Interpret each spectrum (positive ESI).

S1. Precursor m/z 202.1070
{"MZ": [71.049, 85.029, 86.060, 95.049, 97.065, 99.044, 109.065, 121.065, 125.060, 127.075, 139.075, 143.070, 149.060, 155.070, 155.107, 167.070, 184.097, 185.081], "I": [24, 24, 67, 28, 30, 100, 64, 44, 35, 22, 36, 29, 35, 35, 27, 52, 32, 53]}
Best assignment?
Ion formula C9H16NO4+; adduct and structure open. Retention time: 46 s.
Fragment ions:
  71.049 C4H7O+ (C5H9NO3 lost)
  85.029 C4H5O2+ (C5H11NO2 lost)
  86.060 C4H8NO+ (C5H8O3 lost)
  95.049 C6H7O+ (C3H9NO3 lost)
  97.065 C6H9O+ (C3H7NO3 lost)
  99.044 C5H7O2+ (C4H9NO2 lost)
  109.065 C7H9O+ (C2H7NO3 lost)
  121.065 C8H9O+ (CH7NO3 lost)
  125.060 C7H9O2+ (C2H7NO2 lost)
  127.075 C7H11O2+ (C2H5NO2 lost)
  139.075 C8H11O2+ (CH5NO2 lost)
  143.070 C7H11O3+ (C2H5NO lost)
  149.060 C9H9O2+ (2 H2O + NH3 lost)
  155.070 C8H11O3+ (CH5NO lost)
  167.070 C9H11O3+ (H2O + NH3 lost)
  184.097 C9H14NO3+ (H2O lost)
  185.081 C9H13O4+ (NH3 lost)

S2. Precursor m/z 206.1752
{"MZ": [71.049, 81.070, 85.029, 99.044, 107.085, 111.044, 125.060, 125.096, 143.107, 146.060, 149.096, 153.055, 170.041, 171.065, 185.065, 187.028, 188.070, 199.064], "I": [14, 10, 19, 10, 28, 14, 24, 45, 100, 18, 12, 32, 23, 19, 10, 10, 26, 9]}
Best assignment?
Ion C10H24NO3+, likely [M+NH4]+ of C10H20O3; structure open. Retention time: 59 s.
Fragment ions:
  71.049 C4H7O+ (C6H17NO2 lost)
  81.070 C6H9+ (C4H15NO3 lost)
  85.029 C4H5O2+ (C6H19NO lost)
  99.044 C5H7O2+ (C5H17NO lost)
  107.085 C8H11+ (C2H13NO3 lost)
  125.096 C8H13O+ (C2H11NO2 lost)
  143.107 C8H15O2+ (C2H9NO lost)

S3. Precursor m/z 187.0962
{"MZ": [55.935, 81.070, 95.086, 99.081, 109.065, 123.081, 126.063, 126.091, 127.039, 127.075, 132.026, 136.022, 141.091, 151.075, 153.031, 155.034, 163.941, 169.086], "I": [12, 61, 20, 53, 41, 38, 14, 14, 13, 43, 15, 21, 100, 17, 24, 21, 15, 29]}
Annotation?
Ion C9H15O4+, likely [M+H]+ of C9H14O4; structure open. Retention time: 57 s.
Fragment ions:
  81.070 C6H9+ (C3H6O4 lost)
  95.086 C7H11+ (C2H4O4 lost)
  99.081 C6H11O+ (C3H4O3 lost)
  109.065 C7H9O+ (C2H6O3 lost)
  123.081 C8H11O+ (CH2O2 + H2O lost)
  127.039 C6H7O3+ (C3H8O lost)
  127.075 C7H11O2+ (C2H4O2 lost)
  141.091 C8H13O2+ (CH2O2 lost)
  151.075 C9H11O2+ (2 H2O lost)
  169.086 C9H13O3+ (H2O lost)

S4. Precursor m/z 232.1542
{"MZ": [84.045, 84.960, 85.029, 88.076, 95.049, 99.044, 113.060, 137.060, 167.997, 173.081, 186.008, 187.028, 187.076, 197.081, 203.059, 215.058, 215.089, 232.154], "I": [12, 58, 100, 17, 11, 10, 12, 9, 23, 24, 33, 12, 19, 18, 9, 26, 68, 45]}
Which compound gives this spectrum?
Lipid: CAR 4:0 (C11H21NO4, [M+H]+). Retention time: 43 s.
Fragment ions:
  84.045 C4H6NO+ (C7H16O3 lost)
  85.029 C4H5O2+ (C7H17NO2 lost)
  88.076 C4H10NO+ (C7H12O3 lost)
  95.049 C6H7O+ (C5H15NO3 lost)
  99.044 C5H7O2+ (C6H15NO2 lost)
  113.060 C6H9O2+ (C5H13NO2 lost)
  137.060 C8H9O2+ (C3H13NO2 lost)
  173.081 C8H13O4+ (C3H9N lost)
  232.154 C11H22NO4+ (precursor)

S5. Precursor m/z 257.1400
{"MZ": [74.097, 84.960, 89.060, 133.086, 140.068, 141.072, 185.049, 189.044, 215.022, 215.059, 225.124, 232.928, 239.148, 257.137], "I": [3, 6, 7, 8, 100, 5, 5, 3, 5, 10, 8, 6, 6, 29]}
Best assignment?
Unassigned. Retention time: 43 s.

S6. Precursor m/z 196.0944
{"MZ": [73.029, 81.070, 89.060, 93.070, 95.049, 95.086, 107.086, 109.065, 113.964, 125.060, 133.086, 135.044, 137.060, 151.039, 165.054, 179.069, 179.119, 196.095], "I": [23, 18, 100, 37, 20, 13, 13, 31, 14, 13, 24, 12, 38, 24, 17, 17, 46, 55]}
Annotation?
Ion formula C8H15NNaO3+; adduct and structure open. Another ion of the same compound would help confirm this. Retention time: 59 s.
Fragment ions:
  73.029 C3H5O2+ (C5H10NNaO lost)
  81.070 C6H9+ (C2H6NNaO3 lost)
  89.060 C4H9O2+ (C4H6NNaO lost)
  93.070 C7H9+ (CH6NNaO3 lost)
  95.049 C6H7O+ (C2H8NNaO2 lost)
  95.086 C7H11+ (CH4NNaO3 lost)
  107.086 C8H11+ (H4NNaO3 lost)
  109.065 C7H9O+ (CH6NNaO2 lost)
  125.060 C7H9O2+ (CH6NNaO lost)
  133.086 C6H13O3+ (C2H2NNa lost)
  137.060 C8H9O2+ (H6NNaO lost)
  196.095 C8H15NNaO3+ (precursor)

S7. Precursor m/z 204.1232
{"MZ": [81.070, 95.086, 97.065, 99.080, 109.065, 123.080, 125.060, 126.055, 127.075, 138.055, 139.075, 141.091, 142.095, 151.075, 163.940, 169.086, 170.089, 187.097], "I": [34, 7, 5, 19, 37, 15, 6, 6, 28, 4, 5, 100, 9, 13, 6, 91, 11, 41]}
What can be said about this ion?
Ion C9H18NO4+, likely [M+NH4]+ of C9H14O4; structure open. Retention time: 56 s.
Fragment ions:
  81.070 C6H9+ (C3H9NO4 lost)
  95.086 C7H11+ (C2H7NO4 lost)
  97.065 C6H9O+ (C3H9NO3 lost)
  99.080 C6H11O+ (C3H7NO3 lost)
  109.065 C7H9O+ (C2H9NO3 lost)
  123.080 C8H11O+ (CH7NO3 lost)
  125.060 C7H9O2+ (C2H9NO2 lost)
  127.075 C7H11O2+ (C2H7NO2 lost)
  139.075 C8H11O2+ (CH7NO2 lost)
  141.091 C8H13O2+ (CH5NO2 lost)
  151.075 C9H11O2+ (2 H2O + NH3 lost)
  169.086 C9H13O3+ (H2O + NH3 lost)
  187.097 C9H15O4+ (NH3 lost)

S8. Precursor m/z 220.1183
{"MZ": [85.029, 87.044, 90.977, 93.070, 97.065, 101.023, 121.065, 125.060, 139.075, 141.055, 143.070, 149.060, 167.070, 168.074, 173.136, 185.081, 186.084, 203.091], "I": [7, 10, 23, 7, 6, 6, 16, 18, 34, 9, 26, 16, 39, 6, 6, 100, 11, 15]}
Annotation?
Ion C9H18NO5+, likely [M+NH4]+ of C9H14O5; structure open. Retention time: 51 s.
Fragment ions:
  85.029 C4H5O2+ (C5H13NO3 lost)
  87.044 C4H7O2+ (C5H11NO3 lost)
  93.070 C7H9+ (C2H9NO5 lost)
  97.065 C6H9O+ (C3H9NO4 lost)
  101.023 C4H5O3+ (C5H13NO2 lost)
  121.065 C8H9O+ (CH9NO4 lost)
  125.060 C7H9O2+ (C2H9NO3 lost)
  139.075 C8H11O2+ (CH7NO3 lost)
  141.055 C7H9O3+ (C2H9NO2 lost)
  143.070 C7H11O3+ (C2H7NO2 lost)
  149.060 C9H9O2+ (H9NO3 lost)
  167.070 C9H11O3+ (2 H2O + NH3 lost)
  185.081 C9H13O4+ (H2O + NH3 lost)
  203.091 C9H15O5+ (NH3 lost)

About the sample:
Organism: Homo sapiens
MS platform: Q Exactive
Study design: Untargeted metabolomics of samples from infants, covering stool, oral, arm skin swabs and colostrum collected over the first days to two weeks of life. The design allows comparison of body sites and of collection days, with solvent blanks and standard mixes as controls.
Material: feces
Extract: ethanol-water (9:1)
Time: day 6
Method: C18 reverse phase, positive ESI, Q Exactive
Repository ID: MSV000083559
